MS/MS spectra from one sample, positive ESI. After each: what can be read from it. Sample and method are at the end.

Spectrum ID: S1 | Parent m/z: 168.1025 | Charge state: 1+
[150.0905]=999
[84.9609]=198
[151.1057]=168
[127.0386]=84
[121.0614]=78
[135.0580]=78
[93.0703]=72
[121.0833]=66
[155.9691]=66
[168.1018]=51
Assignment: C9H14NO2+; most likely C9H13NO2 as [M+H]+. No structure assigned. Observed at 0.4 min.
Peaks: m/z 93.0703 C7H9+ loss of C2H5NO2; m/z 150.0905 C9H12NO+ loss of H2O; m/z 168.1018 C9H14NO2+ (precursor)
Possible structures for C9H13NO2 [M+H]+ (probability): Metaraminol, CC(N)C(O)c1cccc(O)c1 (30%); none of these (70%)

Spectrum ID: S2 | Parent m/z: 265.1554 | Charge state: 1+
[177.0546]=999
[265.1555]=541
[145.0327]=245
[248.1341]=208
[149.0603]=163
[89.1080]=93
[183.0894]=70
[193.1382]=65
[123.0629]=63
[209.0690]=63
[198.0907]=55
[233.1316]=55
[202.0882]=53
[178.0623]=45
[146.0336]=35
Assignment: Feruloylputrescine, COc1cc(C=CC(=O)NCCCCN)ccc1O; C14H20N2O3, [M+H]+. No standard was run. Likely class: Cinnamic acids and derivatives. Observed at 1.3 min.
Peaks: m/z 89.1080 C4H13N2+ (*NCCCCN); m/z 149.0603 C9H9O2+ (*C=Cc1ccc(O)c(OC)c1); m/z 177.0546 C10H9O3+ feruloyl acylium; m/z 198.0907 C13H12NO+ loss of CH9NO2; m/z 265.1555 C14H21N2O3+ (precursor)
Possible structures for C14H20N2O3 [M+H]+ (probability): Feruloylputrescine, COc1cc(C=CC(=O)NCCCCN)ccc1O (94%); none of these (6%)

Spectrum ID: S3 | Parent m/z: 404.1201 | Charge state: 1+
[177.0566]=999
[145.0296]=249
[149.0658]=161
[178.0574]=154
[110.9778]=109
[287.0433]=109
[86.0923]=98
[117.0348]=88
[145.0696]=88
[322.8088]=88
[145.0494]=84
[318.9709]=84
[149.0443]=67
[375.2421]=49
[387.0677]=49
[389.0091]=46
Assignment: The ion is C16H22NO11+. Likely class: Organooxygen compounds. Another ion of the same compound would help confirm this. Observed at 1.5 min.
Peaks: m/z 145.0494 C6H9O4+; m/z 149.0443 C5H9O5+

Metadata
Sample origin: Citrus sinensis
Instrument: maXis 4G
Material: leaf
Strain: Valencia orange
Extract: ethanol
Study: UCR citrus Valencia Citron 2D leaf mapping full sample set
